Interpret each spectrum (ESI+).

Scan(id=1, charge_state="1+", precursor_mz=333.2060, productMz=np.array([107.0859, 119.0858, 157.1013, 171.1169, 173.1326, 217.1226, 273.1848, 277.1430, 315.1953, 333.2058]), h=np.array([12, 10, 12, 11, 10, 11, 13, 11, 20, 100]), annotation=["C8H11+", "C9H11+", "C12H13+ loss of C8H16O4", "C13H15+ loss of C7H14O4", "C13H17+ loss of C7H12O4", "C14H17O2+ loss of C6H12O2", "C18H25O2+ loss of C2H4O2", "", "C20H27O3+ loss of H2O", "precursor"])
Composition C20H29O4+; not identified further. (p = 1.00). Eluted at 562 s.

Scan(id=2, charge_state="1+", precursor_mz=303.1956, productMz=np.array([95.0861, 123.0807, 133.1013, 151.0755, 161.0963, 179.1069, 189.1276, 207.1380, 285.1848, 303.1954]), h=np.array([10, 17, 10, 26, 10, 10, 11, 14, 8, 100]), annotation=["C7H11+", "C8H11O+ loss of C11H16O2", "", "C9H11O2+ loss of C10H16O", "C11H13O+ loss of C8H14O2", "C11H15O2+ loss of C8H12O", "C13H17O+ loss of C6H10O2", "C13H19O2+ loss of C6H8O", "C19H25O2+ loss of H2O", "precursor"])
Composition C19H27O3+; not identified further. (p = 1.00). Eluted at 594 s.

Scan(id=3, charge_state="1+", precursor_mz=333.2061, productMz=np.array([93.0704, 105.0703, 107.0859, 119.0858, 133.1013, 135.0804, 145.1014, 149.0962, 315.1960, 333.2066]), h=np.array([35, 33, 67, 34, 33, 33, 31, 46, 61, 100]), annotation=["C7H9+", "C8H9+", "C8H11+", "C9H11+", "", "C9H11O+ loss of C11H18O3", "", "C10H13O+ loss of C10H16O3", "C20H27O3+ loss of H2O", "precursor"])
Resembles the [M+H-H2O]+ spectrum of 12,15-dihydroxy-7-methyl-8-oxabicyclo[11.3.0]hexadeca-2,10-dien-9-one (CC1CCCC=CC2CC(O)CC2C(O)C=CC(=O)O1, m/z 263.1642); the precursor differs by +C4H6O. That gives C20H29O4+. Treat the relationship as a lead only. Eluted at 569 s.

Scan(id=4, charge_state="1+", precursor_mz=307.2632, productMz=np.array([81.0705, 83.0861, 95.0861, 97.1017, 107.0859, 109.1016, 121.1015, 123.1171, 135.1170, 207.2108]), h=np.array([73, 56, 100, 38, 43, 85, 36, 53, 45, 36]), annotation=["C6H9+", "C6H11+", "C7H11+", "C7H13+", "C8H11+", "C8H13+ loss of C12H22O2", "", "C9H15+ loss of C11H20O2", "C10H15+ loss of C10H20O2", "C15H27+ loss of C5H8O2"])
Ion C20H35O2+, likely [M+H]+ of C20H34O2; structure open. (p = 0.79). Eluted at 656 s.

Scan(id=5, charge_state="1+", precursor_mz=221.1173, productMz=np.array([123.1171, 137.0598, 161.0962, 165.0547, 165.0910, 175.1119, 179.1068, 193.1587, 203.1068, 221.1173]), h=np.array([10, 16, 100, 69, 11, 24, 54, 11, 20, 65]), annotation=["C9H15+ loss of C4H2O3", "C8H9O2+ loss of C5H8O", "C11H13O+ loss of C2H4O2", "C9H9O3+ loss of C4H8", "C10H13O2+ loss of C3H4O", "C12H15O+ loss of CH2O2", "C11H15O2+ loss of C2H2O", "", "C13H15O2+ loss of H2O", "precursor"])
Composition C13H17O3+; not identified further. (p = 1.00). Eluted at 627 s.

Scan(id=6, charge_state="1+", precursor_mz=303.1591, productMz=np.array([107.0860, 119.0860, 145.1013, 157.1013, 229.0860, 243.1380, 271.1696, 285.1487, 285.1850, 303.1591]), h=np.array([36, 30, 30, 30, 31, 37, 32, 61, 51, 100]), annotation=["C8H11+ loss of C10H12O4", "C9H11+ loss of C9H12O4", "", "C12H13+ loss of C6H10O4", "C14H13O3+ loss of C4H10O", "C16H19O2+ loss of C2H4O2", "", "C18H21O3+ loss of H2O", "", "precursor"])
Composition C18H23O4+; not identified further. (p = 1.00). Eluted at 563 s.

Scan(id=7, charge_state="1+", precursor_mz=289.1797, productMz=np.array([81.0706, 95.0861, 107.0859, 109.1016, 119.0857, 133.1016, 145.1014, 159.1172, 161.1327, 289.1803]), h=np.array([20, 22, 22, 31, 25, 23, 21, 21, 29, 100]), annotation=["C6H9+", "C7H11+ loss of C11H14O3", "C8H11+ loss of C10H14O3", "C8H13+ loss of C10H12O3", "C9H11+ loss of C9H14O3", "", "", "C12H15+ loss of C6H10O3", "C12H17+ loss of C6H8O3", "precursor"])
Composition C18H25O3+; not identified further. (p = 1.00). Eluted at 634 s.

Scan(id=8, charge_state="1+", precursor_mz=315.1955, productMz=np.array([81.0706, 95.0861, 105.0702, 107.0860, 119.0860, 131.0857, 133.1015, 145.1015, 297.1857, 315.1962]), h=np.array([28, 31, 30, 31, 34, 31, 35, 30, 41, 100]), annotation=["C6H9+", "C7H11+", "C8H9+", "C8H11+", "C9H11+ loss of C11H16O3", "C10H11+ loss of C10H16O3", "", "", "C20H25O2+ loss of H2O", "precursor"])
Composition C20H27O3+; not identified further. (p = 1.00). Eluted at 619 s.

Scan(id=9, charge_state="1+", precursor_mz=279.1955, productMz=np.array([145.1012, 149.0235, 159.1170, 163.1119, 201.1639, 205.1224, 219.1744, 247.1327, 247.1692, 279.1942]), h=np.array([14, 54, 23, 20, 36, 43, 100, 14, 75, 16]), annotation=["", "", "C12H15+ loss of C5H12O3", "C11H15O+ loss of C6H12O2", "C15H21+ loss of C2H6O3", "C13H17O2+ loss of C4H10O", "C15H23O+ loss of C2H4O2", "", "C16H23O2+ loss of CH4O", "precursor"])
Composition C17H27O3+; not identified further. (p = 1.00). Eluted at 610 s.

Scan(id=10, charge_state="1+", precursor_mz=311.2581, productMz=np.array([81.0706, 83.0863, 93.0704, 95.0860, 107.0859, 121.1016, 133.1015, 135.1171, 265.1591, 311.2581]), h=np.array([59, 34, 43, 64, 34, 44, 39, 36, 53, 100]), annotation=["C6H9+", "C6H11+", "C7H9+", "C7H11+", "C8H11+", "", "", "C10H15+ loss of C9H20O3", "", "precursor"])
Composition C19H35O3+; not identified further. (p = 0.99). Eluted at 612 s.

Scan(id=11, charge_state="1+", precursor_mz=411.2533, productMz=np.array([81.0706, 95.0860, 105.0704, 107.0860, 109.1016, 119.0859, 121.1015, 133.1015, 173.1329, 411.2494]), h=np.array([69, 81, 62, 72, 100, 62, 70, 79, 59, 71]), annotation=["C6H9+", "C7H11+", "C8H9+", "C8H11+", "C8H13+", "C9H11+", "", "", "C13H17+", "precursor"])
Ion C26H35O4+, likely [M+H]+ of C26H34O4; structure open. (p = 0.82). Eluted at 641 s.

Scan(id=12, charge_state="1+", precursor_mz=207.1381, productMz=np.array([105.0703, 119.0857, 123.0807, 133.1014, 147.1170, 151.0756, 165.1275, 169.0861, 183.1018, 207.1381]), h=np.array([2, 2, 2, 1, 1, 15, 1, 12, 3, 100]), annotation=["C8H9+ loss of C5H10O2", "C9H11+ loss of C4H8O2", "C8H11O+ loss of C5H8O", "", "C11H15+ loss of C2H4O2", "C9H11O2+ loss of C4H8", "C11H17O+ loss of C2H2O", "", "", "precursor"])
Composition C13H19O2+; not identified further. (p = 1.00). Eluted at 609 s.

Scan(id=13, charge_state="1+", precursor_mz=464.3009, productMz=np.array([106.0503, 107.0860, 109.1016, 121.1015, 135.1170, 151.1119, 159.1169, 171.1169, 185.1327, 428.2802]), h=np.array([52, 64, 100, 82, 89, 79, 64, 57, 56, 66]), annotation=["C3H8NO3+", "C8H11+", "C8H13+", "", "C10H15+", "C10H15O+", "C12H15+", "C13H15+", "C14H17+", "C26H38NO4+ loss of 2 H2O"])
Composition C26H42NO6+; not identified further. (p = 1.00). Eluted at 563 s.

Scan(id=14, charge_state="1+", precursor_mz=556.4001, productMz=np.array([81.0705, 84.0450, 95.0861, 102.0555, 145.1013, 157.1013, 159.1169, 173.1327, 395.3314, 437.3416]), h=np.array([29, 75, 31, 31, 51, 27, 100, 36, 30, 42]), annotation=["C6H9+", "C4H6NO+", "C7H11+", "C4H8NO2+", "", "C12H13+", "C12H15+", "C13H17+", "C28H43O+ loss of C6H11NO4", "C30H45O2+ loss of C4H9NO3"])
Composition C34H54NO5+; not identified further. (p = 0.99). Eluted at 639 s.

Scan(id=15, charge_state="1+", precursor_mz=433.2952, productMz=np.array([81.0705, 83.0498, 93.0704, 95.0860, 97.0653, 119.0858, 125.0599, 135.1169, 143.0704, 175.1482]), h=np.array([9, 22, 7, 10, 13, 9, 19, 10, 100, 8]), annotation=["C6H9+", "C5H7O+", "C7H9+", "C7H11+", "C6H9O+", "C9H11+", "C7H9O2+", "C10H15+", "C7H11O3+", "C13H19+"])
Composition C26H41O5+; not identified further. (p = 1.00). Eluted at 645 s.

Scan(id=16, charge_state="1+", precursor_mz=293.1747, productMz=np.array([81.0706, 95.0861, 101.0602, 109.1013, 119.0860, 129.0549, 145.1013, 191.1068, 233.1537, 261.1487]), h=np.array([6, 7, 95, 7, 9, 100, 6, 25, 91, 92]), annotation=["C6H9+", "C7H11+ loss of C10H14O4", "C5H9O2+ loss of C12H16O2", "C8H13+ loss of C9H12O4", "C9H11+ loss of C8H14O4", "C6H9O3+ loss of C11H16O", "", "C12H15O2+ loss of C5H10O2", "C15H21O2+ loss of C2H4O2", "C16H21O3+ loss of CH4O"])
Ion C17H25O4+, likely [M+H]+ of C17H24O4; structure open. (p = 0.98). Eluted at 636 s.
Chance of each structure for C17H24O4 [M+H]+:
0.11 COC(=O)CCCC(=O)c1cc(C(C)C)c(OC)cc1C
0.06 methyl 5-(4-ethoxy-2,3,6-trimethylphenyl)-5-oxopentanoate, CCOc1cc(C)c(C(=O)CCCC(=O)OC)c(C)c1C
0.83 other

Scan(id=17, charge_state="1+", precursor_mz=530.3846, productMz=np.array([81.0705, 84.0451, 93.0704, 95.0861, 102.0553, 109.1017, 145.1013, 157.1014, 159.1170, 173.1326]), h=np.array([45, 77, 31, 40, 34, 33, 70, 36, 100, 36]), annotation=["C6H9+", "C4H6NO+", "C7H9+", "C7H11+", "C4H8NO2+", "C8H13+", "", "C12H13+", "C12H15+", "C13H17+"])
Composition C32H52NO5+; not identified further. (p = 1.00). Eluted at 649 s.

Scan(id=18, charge_state="1+", precursor_mz=329.2113, productMz=np.array([81.0705, 95.0860, 105.0704, 107.0858, 121.1015, 145.1012, 159.1168, 187.1118, 297.1856, 329.2113]), h=np.array([43, 30, 31, 30, 29, 30, 37, 95, 36, 100]), annotation=["C6H9+", "C7H11+", "C8H9+", "C8H11+", "", "", "C12H15+ loss of C9H14O3", "C13H15O+ loss of C8H14O2", "C20H25O2+ loss of CH4O", "precursor"])
Composition C21H29O3+; not identified further. (p = 0.97). Eluted at 644 s.
Chance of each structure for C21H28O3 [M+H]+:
0.06 methyl 7-oxodehydroabietate, COC(=O)C1(C)CCCC2(C)c3ccc(C(C)C)cc3C(=O)CC12
0.06 C=CC1(C)C2C(=O)C=C3C(C)(CCC(=O)OC)C(C(=C)C)CCC321
0.03 C=C1CC23CC1CCC2C1(C)CCCC(C)(C(=O)OC)C1=CC3=O
0.03 C=CC12C=C(C)C(=O)C=C1C(C)(CCC(=O)OC)C(C(=C)C)CC2
0.82 other

Scan(id=19, charge_state="1+", precursor_mz=277.1799, productMz=np.array([95.0861, 109.1016, 119.0858, 137.0599, 161.0964, 165.0549, 193.1224, 221.1173, 245.1535, 277.1807]), h=np.array([13, 17, 13, 16, 16, 32, 14, 100, 14, 79]), annotation=["C7H11+ loss of C10H14O3", "C8H13+ loss of C9H12O3", "C9H11+ loss of C8H14O3", "C8H9O2+ loss of C9H16O", "C11H13O+ loss of C6H12O2", "C9H9O3+ loss of C8H16", "C12H17O2+ loss of C5H8O", "C13H17O3+ loss of C4H8", "C16H21O2+ loss of CH4O", "precursor"])
Composition C17H25O3+; not identified further. (p = 1.00). Eluted at 611 s.

Scan(id=20, charge_state="1+", precursor_mz=289.1799, productMz=np.array([119.0859, 145.1012, 151.0755, 173.0963, 175.0756, 231.1379, 233.1172, 243.1744, 271.1692, 289.1797]), h=np.array([17, 18, 34, 24, 23, 24, 18, 26, 38, 100]), annotation=["C9H11+ loss of C9H14O3", "", "C9H11O2+ loss of C9H14O", "C12H13O+ loss of C6H12O2", "C11H11O2+ loss of C7H14O", "C15H19O2+ loss of C3H6O", "C14H17O3+ loss of C4H8", "C17H23O+ loss of CH2O2", "C18H23O2+ loss of H2O", "precursor"])
Composition C18H25O3+; not identified further. (p = 1.00). Eluted at 574 s.

Scan(id=21, charge_state="1+", precursor_mz=249.1486, productMz=np.array([85.0654, 113.0237, 121.1014, 175.0755, 179.0703, 189.1275, 203.1432, 213.1275, 231.1380, 249.1485]), h=np.array([11, 7, 16, 8, 33, 18, 10, 7, 95, 100]), annotation=["C5H9O+ loss of C10H12O2", "C5H5O3+ loss of C10H16", "", "C11H11O2+ loss of C4H10O", "C10H11O3+ loss of C5H10", "C13H17O+ loss of C2H4O2", "C14H19O+ loss of CH2O2", "C15H17O+ loss of 2 H2O", "C15H19O2+ loss of H2O", "precursor"])
Ion C15H21O3+, likely [M+H]+ of C15H20O3; structure open. (p = 0.77). Eluted at 584 s.

Scan(id=22, charge_state="1+", precursor_mz=277.1799, productMz=np.array([93.0704, 121.1015, 161.0962, 165.0549, 175.1118, 179.1068, 203.1068, 221.1173, 235.1693, 277.1802]), h=np.array([6, 10, 53, 15, 12, 21, 33, 29, 100, 99]), annotation=["C7H9+ loss of C10H16O3", "", "C11H13O+ loss of C6H12O2", "C9H9O3+ loss of C8H16", "C12H15O+ loss of C5H10O2", "C11H15O2+ loss of C6H10O", "C13H15O2+ loss of C4H10O", "C13H17O3+ loss of C4H8", "C15H23O2+ loss of C2H2O", "precursor"])
Composition C17H25O3+; not identified further. (p = 1.00). Eluted at 627 s.

Scan(id=23, charge_state="1+", precursor_mz=251.1642, productMz=np.array([105.0702, 119.0858, 131.0857, 133.1013, 145.1012, 147.1169, 173.1326, 191.1431, 219.1380, 251.1640]), h=np.array([2, 3, 9, 2, 12, 2, 50, 9, 100, 4]), annotation=["", "", "C10H11+ loss of C5H12O3", "", "", "", "C13H17+ loss of C2H6O3", "C13H19O+ loss of C2H4O2", "C14H19O2+ loss of CH4O", "precursor"])
Composition C15H23O3+; not identified further. (p = 1.00). Eluted at 574 s.

Scan(id=24, charge_state="1+", precursor_mz=221.1172, productMz=np.array([105.0703, 133.1013, 137.0599, 161.0962, 165.0547, 175.1119, 179.1068, 193.1227, 203.1068, 221.1173]), h=np.array([3, 4, 16, 100, 79, 22, 66, 4, 20, 66]), annotation=["", "", "C8H9O2+ loss of C5H8O", "C11H13O+ loss of C2H4O2", "C9H9O3+ loss of C4H8", "C12H15O+ loss of CH2O2", "C11H15O2+ loss of C2H2O", "", "C13H15O2+ loss of H2O", "precursor"])
Composition C13H17O3+; not identified further. (p = 1.00). Eluted at 620 s.

Scan(id=25, charge_state="1+", precursor_mz=315.1958, productMz=np.array([81.0706, 105.0340, 105.0704, 107.0861, 119.0859, 131.0859, 149.0599, 149.0960, 297.1846, 315.1954]), h=np.array([5, 22, 5, 5, 5, 4, 100, 7, 7, 14]), annotation=["C6H9+", "C7H5O+", "C8H9+", "C8H11+", "C9H11+ loss of C11H16O3", "C10H11+ loss of C10H16O3", "C9H9O2+ loss of C11H18O", "C10H13O+ loss of C10H14O2", "", "precursor"])
Composition C20H27O3+; not identified further. (p = 1.00). Eluted at 594 s.

Scan(id=26, charge_state="1+", precursor_mz=530.3845, productMz=np.array([81.0706, 84.0451, 85.0291, 95.0862, 102.0555, 145.1014, 157.1013, 159.1170, 369.3155, 411.3275]), h=np.array([34, 93, 34, 45, 43, 64, 30, 100, 33, 51]), annotation=["C6H9+", "C4H6NO+", "C4H5O2+", "C7H11+", "C4H8NO2+", "", "C12H13+", "C12H15+", "C26H41O+ loss of C6H11NO4", "C28H43O2+ loss of C4H9NO3"])
Composition C32H52NO5+; not identified further. (p = 1.00). Eluted at 657 s.

Scan(id=27, charge_state="1+", precursor_mz=287.1642, productMz=np.array([121.0650, 121.1014, 149.0963, 159.1169, 173.0963, 187.1118, 227.1431, 229.1224, 269.1540, 287.1639]), h=np.array([13, 13, 37, 14, 13, 33, 12, 100, 11, 85]), annotation=["C8H9O+ loss of C10H14O2", "", "C10H13O+ loss of C8H10O2", "C12H15+ loss of C6H8O3", "C12H13O+ loss of C6H10O2", "C13H15O+ loss of C5H8O2", "C16H19O+ loss of C2H4O2", "C15H17O2+ loss of C3H6O", "C18H21O2+ loss of H2O", "precursor"])
Composition C18H23O3+; not identified further. (p = 1.00). Eluted at 568 s.

Scan(id=28, charge_state="1+", precursor_mz=536.3948, productMz=np.array([95.0860, 104.1074, 107.0860, 156.1022, 324.2546, 444.3475, 462.3585, 500.3730, 518.3846, 536.3958]), h=np.array([8, 6, 6, 7, 6, 15, 8, 8, 34, 100]), annotation=["C7H11+", "C5H14NO+", "C8H11+", "C8H14NO2+", "C19H34NO3+", "C28H46NO3+ loss of C3H8O3", "C28H48NO4+ loss of C3H6O2", "", "C31H52NO5+ loss of H2O", "precursor"])
Composition C31H54NO6+; not identified further. (p = 1.00). Eluted at 564 s.

Scan(id=29, charge_state="1+", precursor_mz=331.1905, productMz=np.array([81.0706, 95.0861, 107.0860, 119.0858, 121.1015, 149.0599, 177.0912, 191.1068, 271.1694, 331.1901]), h=np.array([8, 8, 8, 8, 9, 35, 9, 15, 100, 14]), annotation=["C6H9+", "C7H11+", "C8H11+", "C9H11+", "", "C9H9O2+ loss of C11H18O2", "C11H13O2+ loss of C9H14O2", "C12H15O2+ loss of C8H12O2", "C18H23O2+ loss of C2H4O2", "precursor"])
Composition C20H27O4+; not identified further. (p = 1.00). Eluted at 622 s.

Scan(id=30, charge_state="1+", precursor_mz=203.1431, productMz=np.array([105.0703, 119.0858, 133.1013, 143.0857, 147.0805, 147.1170, 157.1013, 161.0962, 185.1326, 203.1432]), h=np.array([13, 16, 14, 8, 9, 11, 11, 13, 12, 100]), annotation=["C8H9+ loss of C6H10O", "C9H11+ loss of C5H8O", "", "C11H11+ loss of C3H8O", "C10H11O+ loss of C4H8", "C11H15+ loss of C3H4O", "C12H13+ loss of C2H6O", "C11H13O+ loss of C3H6", "C14H17+ loss of H2O", "precursor"])
Composition C14H19O+; not identified further. (p = 1.00). Eluted at 617 s.

Scan(id=31, charge_state="1+", precursor_mz=500.2776, productMz=np.array([79.0549, 81.0706, 91.0548, 93.0705, 95.0861, 105.0703, 117.0702, 119.0859, 131.0858, 359.2583]), h=np.array([24, 22, 29, 27, 22, 17, 16, 20, 23, 100]), annotation=["C6H7+", "C6H9+", "C7H7+", "C7H9+", "C7H11+", "C8H9+", "C9H9+", "C9H11+", "C10H11+", "C23H35O3+ loss of C2H8NO4P"])
lysophosphatidylethanolamine; LPE 20:5; C25H42NO7P; [M+H]+. Eluted at 580 s.

Scan(id=32, charge_state="1+", precursor_mz=496.3399, productMz=np.array([86.0971, 104.1075, 125.0001, 184.0735, 258.1103, 299.2581, 313.2736, 478.3297, 496.3401]), h=np.array([20, 84, 8, 100, 1, 1, 3, 8, 18]), annotation=["C5H12N+", "C5H14NO+", "C2H6O4P+", "C5H15NO4P+", "", "", "", "C24H49NO6P+ loss of H2O", "precursor"])
lysophosphatidylcholine; LPC 16:0; C24H50NO7P; [M+H]+. The spectrum gives chain length, not branching or attachment site. Eluted at 615 s.

Scan(id=33, charge_state="1+", precursor_mz=205.1224, productMz=np.array([107.0860, 119.0859, 131.0856, 135.1170, 145.1013, 159.1170, 163.1119, 177.1275, 187.1119, 205.1224]), h=np.array([10, 8, 7, 6, 11, 24, 11, 8, 13, 100]), annotation=["C8H11+ loss of C5H6O2", "C9H11+ loss of C4H6O2", "C10H11+ loss of C3H6O2", "C10H15+ loss of C3H2O2", "", "C12H15+ loss of CH2O2", "C11H15O+ loss of C2H2O", "C12H17O+ loss of CO", "C13H15O+ loss of H2O", "precursor"])
Composition C13H17O2+; not identified further. (p = 1.00). Eluted at 561 s.

Scan(id=34, charge_state="1+", precursor_mz=209.1172, productMz=np.array([93.0704, 107.0859, 109.1015, 135.0805, 135.1171, 149.0962, 163.1116, 191.1066, 191.1434, 209.1172]), h=np.array([25, 30, 17, 20, 22, 100, 27, 37, 21, 46]), annotation=["C7H9+ loss of C5H8O3", "C8H11+ loss of C4H6O3", "C8H13+ loss of C4H4O3", "C9H11O+ loss of C3H6O2", "C10H15+ loss of C2H2O3", "C10H13O+ loss of C2H4O2", "C11H15O+ loss of CH2O2", "C12H15O2+ loss of H2O", "", "precursor"])
Composition C12H17O3+; not identified further. (p = 0.99). Eluted at 605 s.

Scan(id=35, charge_state="1+", precursor_mz=293.1748, productMz=np.array([95.0861, 109.1016, 153.0549, 181.0495, 191.1066, 209.1173, 219.1013, 237.1123, 275.2005, 293.1754]), h=np.array([12, 11, 17, 27, 24, 72, 14, 100, 18, 12]), annotation=["C7H11+ loss of C10H14O4", "C8H13+ loss of C9H12O4", "C8H9O3+ loss of C9H16O", "C9H9O4+ loss of C8H16", "C12H15O2+ loss of C5H10O2", "C12H17O3+ loss of C5H8O", "C13H15O3+ loss of C4H10O", "C13H17O4+ loss of C4H8", "", "precursor"])
Composition C17H25O4+; not identified further. (p = 0.99). Eluted at 593 s.

Scan(id=36, charge_state="1+", precursor_mz=251.1642, productMz=np.array([107.0859, 135.0806, 159.1170, 163.1119, 173.1326, 177.0912, 191.1431, 219.1380, 233.1536, 251.1642]), h=np.array([33, 59, 32, 33, 39, 25, 84, 76, 34, 100]), annotation=["C8H11+ loss of C7H12O3", "C9H11O+ loss of C6H12O2", "C12H15+ loss of C3H8O3", "C11H15O+ loss of C4H8O2", "C13H17+ loss of C2H6O3", "C11H13O2+ loss of C4H10O", "C13H19O+ loss of C2H4O2", "C14H19O2+ loss of CH4O", "C15H21O2+ loss of H2O", "precursor"])
Ion C15H23O3+, likely [M+H]+ of C15H22O3; structure open. (p = 0.96). Eluted at 562 s.

Scan(id=37, charge_state="1+", precursor_mz=221.1173, productMz=np.array([83.0862, 123.1170, 133.1014, 137.0598, 161.0961, 165.0547, 175.1118, 179.1067, 193.1225, 221.1172]), h=np.array([8, 9, 8, 38, 13, 42, 10, 9, 23, 100]), annotation=["C6H11+ loss of C7H6O3", "C9H15+ loss of C4H2O3", "", "C8H9O2+ loss of C5H8O", "C11H13O+ loss of C2H4O2", "C9H9O3+ loss of C4H8", "C12H15O+ loss of CH2O2", "C11H15O2+ loss of C2H2O", "C12H17O2+ loss of CO", "precursor"])
Composition C13H17O3+; not identified further. (p = 1.00). Eluted at 611 s.

Scan(id=38, charge_state="1+", precursor_mz=287.1642, productMz=np.array([107.0861, 119.0858, 131.0858, 145.1014, 149.0598, 171.1169, 227.1423, 255.0948, 269.1542, 287.1644]), h=np.array([16, 16, 16, 16, 18, 20, 15, 19, 21, 100]), annotation=["C8H11+ loss of C10H12O3", "C9H11+ loss of C9H12O3", "C10H11+ loss of C8H12O3", "", "C9H9O2+ loss of C9H14O", "C13H15+ loss of C5H8O3", "", "", "C18H21O2+ loss of H2O", "precursor"])
Composition C18H23O3+; not identified further. (p = 1.00). Eluted at 578 s.

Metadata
Source given for the study: environmental samples
Mass spectrometer: Q Exactive
Preparation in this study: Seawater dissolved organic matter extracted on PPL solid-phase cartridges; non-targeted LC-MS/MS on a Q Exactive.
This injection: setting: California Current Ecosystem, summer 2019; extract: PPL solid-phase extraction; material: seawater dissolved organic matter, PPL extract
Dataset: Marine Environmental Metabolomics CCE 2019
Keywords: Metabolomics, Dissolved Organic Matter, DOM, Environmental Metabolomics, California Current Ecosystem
